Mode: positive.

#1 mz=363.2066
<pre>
118.0654 275 C8H8N+,
144.0809 115 C10H10N+,
146.0600 491 C9H8NO+,
170.0602 41 C11H8NO+,
176.1434 1000 C12H18N+,
177.1469 43,
188.0706 309 C11H10NO2+,
363.2075 267 precursor
</pre>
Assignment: Best ion formula, uncertain: C23H27N2O2+. Collision energy 27.5.

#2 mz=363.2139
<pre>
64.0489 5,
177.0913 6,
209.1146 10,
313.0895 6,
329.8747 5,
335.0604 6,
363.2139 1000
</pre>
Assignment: Not annotated. Collision energy 27.5.

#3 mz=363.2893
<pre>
57.0707 121 C4H9+,
71.0863 110 C5H11+,
89.0603 182,
95.0861 89 C7H11+,
109.0651 239 C7H9O+,
123.0807 232 C8H11O+,
165.1277 158 C11H17O+,
179.1430 783 C12H19O+,
345.2791 146 C23H37O2+ (loss of H2O),
363.2891 1000 precursor
</pre>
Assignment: The ion is C23H39O3+. Collision energy 27.5.

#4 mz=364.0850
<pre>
70.0659 40 C4H8N+,
107.0496 35,
167.0701 76 C9H11O3+,
283.1200 62,
284.1279 1000 C17H18NO3+ (loss of SO3),
285.1313 66,
364.0846 267 precursor
</pre>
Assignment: Ion C17H18NO6S+; neutral C17H17NO6S, RDBE 10; structure open. Collision energy 27.5.

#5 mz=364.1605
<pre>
91.0548 354 C7H7+,
93.0704 546 C7H9+,
95.0494 150 C6H7O+,
103.0547 324 C8H7+,
119.0493 200 C8H7O+,
121.0651 783 C8H9O+,
131.0493 501 C9H7O+,
149.0599 1000 C9H9O2+,
167.0706 224 C9H11O3+,
352.1263 228
</pre>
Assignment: Level 3: C15H22O9 | [M+NH4]+ | aucubin or isomer | OCC1=CC(O)C2C=COC(OC3OC(CO)C(O)C(O)C3O)C12. Collision energy 27.5.

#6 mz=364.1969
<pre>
75.0448 116 C3H7O2+,
81.0706 133 C6H9+,
85.0290 148 C4H5O2+,
93.0704 843 C7H9+,
121.1014 1000 C9H13+,
136.0618 619,
139.1118 203 C9H15O+,
149.0963 151 C10H13O+,
167.1068 544 C10H15O2+,
364.1977 419 precursor
</pre>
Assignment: [M+NH4]+ of [(2S,3R,4S,5S,6R)-3,4,5-trihydroxy-6-(hydroxymethyl)oxan-2-yl] (2E,6E)-8-hydroxy-2,6-dimethylocta-2,6-dienoate (C16H26O8); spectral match. CC(=CCO)CCC=C(C)C(=O)OC1OC(CO)C(O)C(O)C1O A positional isomer or stereoisomer could give the same spectrum. Collision energy 27.5.

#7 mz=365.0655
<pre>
205.0647 184 C15H9O+,
233.0595 195 C16H9O2+,
261.0544 477 C17H9O3+,
277.0493 86 C17H9O4+ (loss of C3H4O3),
289.0495 551,
291.1956 154,
317.0442 300,
335.0547 440 C19H11O6+ (loss of CH2O),
347.0545 321 C20H11O6+ (loss of H2O),
365.0645 1000 precursor
</pre>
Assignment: The ion is C20H13O7+. Class: Arylnaphthalene lignans. Collision energy 27.5.

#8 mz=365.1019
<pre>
247.0752 149 C17H11O2+,
260.0834 85 C18H12O2+•,
263.1069 85 C18H15O2+,
275.0701 156 C18H11O3+ (loss of C3H6O3),
289.0856 103 C19H13O3+ (loss of C2H4O3),
291.1015 128 C19H15O3+ (loss of C2H2O3),
303.0650 181 C19H11O4+ (loss of C2H6O2),
321.1120 262 C20H17O4+ (loss of CO2),
335.0911 124 C20H15O5+ (loss of CH2O),
365.1019 1000 precursor
</pre>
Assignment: C21H17O6+; most likely C21H16O6 as [M+H]+. No structure assigned. Collision energy 27.5.

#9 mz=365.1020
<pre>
247.0752 91 C17H11O2+,
263.1067 71 C18H15O2+,
275.0698 124 C18H11O3+ (loss of C3H6O3),
276.0778 71 C18H12O3+•,
289.0856 74 C19H13O3+ (loss of C2H4O3),
291.1005 134,
303.0649 184 C19H11O4+ (loss of C2H6O2),
321.1120 231 C20H17O4+ (loss of CO2),
335.0911 132 C20H15O5+ (loss of CH2O),
365.1018 1000 precursor
</pre>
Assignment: C21H17O6+; most likely C21H16O6 as [M+H]+. No structure assigned. Collision energy 27.5.

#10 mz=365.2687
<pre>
57.0707 75 C4H9+,
123.0807 59 C8H11O+,
165.0910 139 C10H13O2+,
291.1009 51,
303.0652 62,
319.2636 50 C21H35O2+ (loss of CH2O2),
321.1117 104,
335.0912 49,
347.2579 519 C22H35O3+ (loss of H2O),
365.2683 1000 precursor
</pre>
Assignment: C22H37O4+; most likely C22H36O4 as [M+H]+. No structure assigned. Collision energy 27.5.

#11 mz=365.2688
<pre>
57.0708 169 C4H9+,
85.0654 96 C5H9O+,
109.0652 39 C7H9O+,
123.0807 38 C8H11O+,
165.0912 50 C10H13O2+,
263.2007 96 C17H27O2+,
303.0646 47,
321.1121 60,
347.2584 239 C22H35O3+ (loss of H2O),
365.2688 1000 precursor
</pre>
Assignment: C22H37O4+; most likely C22H36O4 as [M+H]+. No structure assigned. Collision energy 27.5.

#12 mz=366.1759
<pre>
69.0343 361 C4H5O+,
81.0342 276 C5H5O+,
85.0290 1000 C4H5O2+,
87.0083 462 C3H3O3+,
97.0289 281 C5H5O2+,
105.0186 747 C3H5O4+,
109.0288 321 C6H5O2+,
127.0392 731 C6H7O3+,
136.0618 483,
145.0496 475 C6H9O4+
</pre>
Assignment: C15H28NO9+; most likely C15H24O9 as [M+NH4]+. No structure assigned. Collision energy 27.5.
Chance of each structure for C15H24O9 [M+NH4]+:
CCC=CCCOC1OC(COC(=O)CC(=O)O)C(O)C(O)C1O 43%
something else 57%

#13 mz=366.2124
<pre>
59.0499 219 C3H7O+,
81.0705 399 C6H9+,
93.0704 957 C7H9+,
105.0702 255 C8H9+,
111.0807 827 C7H11O+,
123.1170 220 C9H15+,
133.1014 234 C10H13+,
151.1118 447 C10H15O+,
169.1224 1000 C10H17O2+,
187.1329 635 C10H19O3+
</pre>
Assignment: C16H32NO8+; most likely C16H28O8 as [M+NH4]+. No structure assigned. Collision energy 27.5.

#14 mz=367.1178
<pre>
248.0832 275 C17H12O2+•,
263.1065 174 C18H15O2+,
276.0780 222 C18H12O3+•,
291.1013 803 C19H15O3+ (loss of C2H4O3),
292.0729 298 C18H12O4+•,
320.0682 147 C19H12O5+•,
335.0913 1000 C20H15O5+ (loss of CH4O),
336.0963 133,
349.1071 117 C21H17O5+ (loss of H2O),
367.1178 329 precursor
</pre>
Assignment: The ion is C21H19O6+. Collision energy 27.5.

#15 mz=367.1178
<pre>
248.0832 213 C17H12O2+•,
263.1063 153 C18H15O2+,
276.0781 207 C18H12O3+•,
291.1013 782 C19H15O3+ (loss of C2H4O3),
292.0726 243 C18H12O4+•,
320.0681 143 C19H12O5+•,
335.0912 1000 C20H15O5+ (loss of CH4O),
336.0969 140,
349.1071 108 C21H17O5+ (loss of H2O),
367.1178 359 precursor
</pre>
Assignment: The ion is C21H19O6+. Collision energy 27.5.

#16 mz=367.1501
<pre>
229.0971 570 C13H13N2O2+,
243.1125 227 C14H15N2O2+,
245.0920 602 C13H13N2O3+,
271.1075 1000 C15H15N2O3+ (loss of C2H8O4),
281.0918 325 C16H13N2O3+ (loss of CH10O4),
287.1026 568 C15H15N2O4+ (loss of C2H8O3),
299.1024 480 C16H15N2O4+ (loss of CH8O3),
305.1130 278 C15H17N2O5+ (loss of C2H6O2),
317.1131 436 C16H17N2O5+ (loss of CH6O2),
335.1237 693 C16H19N2O6+ (loss of CH4O)
</pre>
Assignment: C17H23N2O7+; most likely C17H22N2O7 as [M+H]+. No structure assigned. Collision energy 27.5.

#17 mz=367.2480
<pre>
67.0550 257 C5H7+,
69.0707 208 C5H9+,
71.0863 247 C5H11+,
79.0549 234 C6H7+,
81.0706 249 C6H9+,
91.0547 251 C7H7+,
93.0705 219 C7H9+,
219.1743 748 C15H23O+,
293.2109 1000 C18H29O3+ (loss of C3H6O2),
367.2477 484 precursor
</pre>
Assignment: The ion is C21H35O5+. Collision energy 27.5.

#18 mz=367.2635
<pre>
91.0548 613 C7H7+,
93.0705 799 C7H9+,
95.0860 593 C7H11+,
105.0703 896 C8H9+,
107.0859 663 C8H11+,
119.0858 1000 C9H11+,
121.1015 624 C9H13+,
131.0857 595 C10H11+,
133.1012 612 C10H13+,
145.1014 704 C11H13+
</pre>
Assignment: The ion is C25H35O2+. Collision energy 27.5.
Chance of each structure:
CC(C=O)=CC=CC=C(C)C=CC=C(C)C=CC1C(C)=CC(O)CC1(C)C as [M+H]+ 19%
CC(C=O)=CC=CC=C(C)C=CC=C(C)C=CC1(O)C(C)(C)CCCC1(C)O as [M+H-H2O]+ 8%
something else 73%

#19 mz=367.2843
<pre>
55.0551 114 C4H7+,
69.0707 157 C5H9+,
81.0706 157 C6H9+,
95.0860 181 C7H11+,
99.0810 126 C6H11O+,
123.0807 220 C8H11O+,
179.1431 304 C12H19O+,
303.2682 131 C21H35O+ (loss of CH2O2 + H2O),
331.2630 417 C22H35O2+ (loss of 2 H2O),
349.2736 1000 C22H37O3+ (loss of H2O)
</pre>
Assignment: C22H39O4+; most likely C22H38O4 as [M+H]+. No structure assigned. Collision energy 27.5.

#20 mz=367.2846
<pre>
55.0551 163 C4H7+,
67.0551 193 C5H7+,
69.0707 219 C5H9+,
81.0706 258 C6H9+,
95.0861 250 C7H11+,
109.0653 223 C7H9O+,
179.1432 409 C12H19O+,
303.2683 187,
331.2632 666 C22H35O2+ (loss of 2 H2O),
349.2740 1000 C22H37O3+ (loss of H2O)
</pre>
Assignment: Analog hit: FA 18:2;O3 | [M+H-H2O]+ | delta +56.0626 | +C4H8. Ion formula C22H39O4+. The scaffold is a hypothesis. Collision energy 27.5.

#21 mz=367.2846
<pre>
67.0551 271 C5H7+,
69.0707 274 C5H9+,
71.0864 266 C5H11+,
81.0706 411 C6H9+,
95.0861 279 C7H11+,
109.0653 286 C7H9O+,
165.1276 658 C11H17O+,
317.2475 1000 C21H33O2+ (loss of CH6O2),
335.2580 317 C21H35O3+ (loss of CH4O),
349.2740 684 C22H37O3+ (loss of H2O)
</pre>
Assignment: The ion is C22H39O4+. Collision energy 27.5.

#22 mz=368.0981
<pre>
85.0291 57 C4H5O2+,
132.0446 68 C8H6NO+,
178.0500 654 C9H8NO3+,
206.0450 1000 C10H8NO4+,
207.0485 44
</pre>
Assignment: C16H18NO9+; most likely C16H17NO9 as [M+H]+. No structure assigned. Collision energy 27.5.
Chance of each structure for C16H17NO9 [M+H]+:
Xanthurenate-8-O-glucoside, O=C(O)c1cc(O)c2cccc(OC3OC(CO)C(O)C(O)C3O)c2n1 19%
O=C(O)c1cc(OC2OC(CO)C(O)C(O)C2O)c2cccc(O)c2n1 3%
something else 78%

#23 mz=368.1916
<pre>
69.0343 348 C4H5O+,
81.0342 228 C5H5O+,
85.0290 1000 C4H5O2+,
87.0083 424 C3H3O3+,
97.0289 312 C5H5O2+,
105.0186 766 C3H5O4+,
109.0288 269 C6H5O2+,
127.0391 708 C6H7O3+,
145.0495 340 C6H9O4+,
231.0501 205
</pre>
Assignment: C15H30NO9+; most likely C15H26O9 as [M+NH4]+. No structure assigned. Class: Fatty Acyls. Collision energy 27.5.
Chance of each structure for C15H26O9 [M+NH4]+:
CCCCCCOC1OC(COC(=O)CC(=O)O)C(O)C(O)C1O (in silico) 18%
something else 82%

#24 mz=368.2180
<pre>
83.0610 135 C4H7N2+,
93.0453 87 C5H5N2+,
95.0609 155 C5H7N2+,
110.0716 721 C5H8N3+,
156.0769 47 C6H10N3O2+,
189.1270 38 C13H17O+,
277.1912 91 C16H25N2O2+ (loss of C2H5NO3),
304.2018 47 C17H26N3O2+ (loss of CH2O2 + H2O),
322.2122 321 C17H28N3O3+ (loss of CH2O2),
368.2178 1000 precursor
</pre>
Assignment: C18H30N3O5+; most likely C18H29N3O5 as [M+H]+. No structure assigned. Collision energy 27.5.

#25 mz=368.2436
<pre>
55.0551 191 C4H7+,
60.0453 198 C2H6NO+,
67.0551 168 C5H7+,
79.0549 164 C6H7+,
86.0972 259 C5H12N+,
97.1018 159 C7H13+,
112.0762 280 C6H10NO+,
128.1073 258 C7H14NO+,
350.2332 299 C20H32NO4+ (loss of H2O),
368.2441 1000 precursor
</pre>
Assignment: The ion is C20H34NO5+. Collision energy 27.5.

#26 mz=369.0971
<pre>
115.0546 145 C9H7+,
131.0493 222 C9H7O+,
159.0443 247 C10H7O2+,
173.0599 151 C11H9O2+,
191.0703 298 C11H11O3+,
219.0652 731 C12H11O4+,
229.0495 133 C13H9O4+,
237.0758 428 C12H13O5+,
247.0601 1000 C13H11O5+,
369.0968 480 precursor
</pre>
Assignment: The ion is C20H17O7+. Collision energy 27.5.

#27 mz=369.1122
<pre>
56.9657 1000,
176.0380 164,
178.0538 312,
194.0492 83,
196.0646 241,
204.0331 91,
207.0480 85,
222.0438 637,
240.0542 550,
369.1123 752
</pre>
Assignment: Unassigned. Collision energy 27.5.

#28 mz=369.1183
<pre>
95.0860 74 C7H11+,
110.0716 149,
117.0337 213 C8H5O+,
145.0284 527 C9H5O2+,
149.0596 85 C9H9O2+,
149.0961 75 C10H13O+,
177.0546 1000 C10H9O3+,
189.1273 146 C13H17O+,
207.0650 74 C11H11O4+,
207.1380 129 C13H19O2+
</pre>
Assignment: Level 4: C17H20O9 | [M+H]+. Collision energy 27.5.

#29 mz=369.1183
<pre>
91.0548 138 C7H7+,
119.0495 237 C8H7O+,
147.0441 216 C9H7O2+,
175.0391 405 C10H7O3+,
207.0653 1000 C11H11O4+,
208.0686 39
</pre>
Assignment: The ion is C17H21O9+. Collision energy 27.5.
Chance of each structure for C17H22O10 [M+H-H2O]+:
COc1cc(C=CC(=O)OC2C(O)C(O)OC(CO)C2O)cc(OC)c1O 6%
Sinapoylhexoside, COc1cc(C=CC(=O)OC2OC(CO)C(O)C(O)C2O)cc(OC)c1O 5%
COc1cc(C=CC(=O)OCC2OC(O)C(O)C(O)C2O)cc(OC)c1O 4%
something else 85%

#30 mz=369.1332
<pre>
207.0651 97 C11H11O4+,
235.0749 68 C16H11O2+,
248.0829 69,
265.0856 139 C17H13O3+,
291.1008 154,
309.1115 124,
319.0961 84 C20H15O4+ (loss of CH6O2),
337.1067 1000 C20H17O5+ (loss of CH4O),
338.1122 120,
369.1331 325 precursor
</pre>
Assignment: The ion is C21H21O6+. Collision energy 27.5.

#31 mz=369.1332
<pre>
207.0650 94 C11H11O4+,
235.0751 65 C16H11O2+,
248.0829 66,
265.0856 137 C17H13O3+,
291.1013 134 C19H15O3+ (loss of C2H6O3),
293.0805 63 C18H13O4+ (loss of C3H8O2),
309.1119 122 C19H17O4+ (loss of C2H4O2),
337.1066 1000 C20H17O5+ (loss of CH4O),
338.1123 94,
369.1331 339 precursor
</pre>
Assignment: The ion is C21H21O6+. Collision energy 27.5.

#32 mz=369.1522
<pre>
91.0547 28,
110.0715 38,
111.0556 41,
163.0392 54 C9H7O3+,
185.0421 398 C6H10NaO5+,
207.0665 36,
207.0991 922 C10H16NaO3+,
208.1032 32,
323.2153 35,
369.1522 1000 precursor
</pre>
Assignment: C16H26NaO8+; most likely C16H26O8 as [M+Na]+. No structure assigned. Collision energy 27.5.

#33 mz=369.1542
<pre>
105.0703 590 C8H9+,
131.0492 333 C9H7O+,
133.0649 695 C9H9O+,
151.0754 495 C9H11O2+,
161.0598 981 C10H9O2+,
163.0754 548 C10H11O2+,
165.0911 324 C10H13O2+,
177.0911 1000 C11H13O2+,
189.0909 324 C12H13O2+,
193.0860 976 C11H13O3+
</pre>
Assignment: The ion is C18H25O8+. Collision energy 27.5.

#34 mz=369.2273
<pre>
81.0705 268 C6H9+,
95.0861 65 C7H11+,
109.0651 114 C7H9O+,
111.0444 156 C6H7O2+,
137.0597 1000 C8H9O2+,
231.1742 84 C16H23O+,
249.1849 110 C16H25O2+,
277.1797 626 C17H25O3+ (loss of C3H8O3),
295.1904 106 C17H27O4+ (loss of C3H6O2),
351.2162 157 C20H31O5+ (loss of H2O)
</pre>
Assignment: The ion is C20H33O6+. Collision energy 27.5.

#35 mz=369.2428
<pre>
91.0550 511 C7H7+,
93.0706 515 C7H9+,
95.0862 778 C7H11+,
105.0704 665 C8H9+,
107.0861 496 C8H11+,
119.0859 1000 C9H11+,
121.1015 545 C9H13+,
133.1014 534 C10H13+,
137.0599 776 C8H9O2+,
145.1014 627 C11H13+
</pre>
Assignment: The ion is C24H33O3+. Collision energy 27.5.

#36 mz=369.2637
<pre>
67.0551 236 C5H7+,
69.0707 179 C5H9+,
71.0863 172 C5H11+,
79.0549 211 C6H7+,
81.0705 366 C6H9+,
93.0705 331 C7H9+,
95.0861 242 C7H11+,
121.1014 183 C9H13+,
131.0857 179 C10H11+,
181.1223 1000 C11H17O2+
</pre>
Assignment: The ion is C21H37O5+. Collision energy 27.5.

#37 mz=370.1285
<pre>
79.0549 40 C6H7+,
81.0706 35,
91.0545 34,
105.0701 37,
119.0857 38,
135.0439 40 C8H7O2+,
151.0754 192 C9H11O2+,
185.0597 1000 C12H9O2+,
186.0636 45,
229.0497 257 C13H9O4+
</pre>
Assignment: Best ion formula, uncertain: C20H20NO6+. Collision energy 27.5.

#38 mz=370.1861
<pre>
69.0707 139 C5H9+,
86.0970 1000 C5H12N+,
105.0703 142 C8H9+,
132.1021 130 C6H14NO2+,
133.0649 150 C9H9O+,
175.0754 250 C11H11O2+,
203.0703 271 C12H11O3+,
209.1535 153 C13H21O2+,
288.1591 361 C17H22NO3+ (loss of CH6O4),
306.1700 370 C17H24NO4+ (loss of CH2O2 + H2O)
</pre>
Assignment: C18H28NO7+; most likely C18H27NO7 as [M+H]+. No structure assigned. Collision energy 27.5.

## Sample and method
Source given for the study: Rostellularia procumbens
Acquired on: Q Exactive
Data set: Reference metabolome of Rostellularia procumbens, several tissues, redundant spectra removed
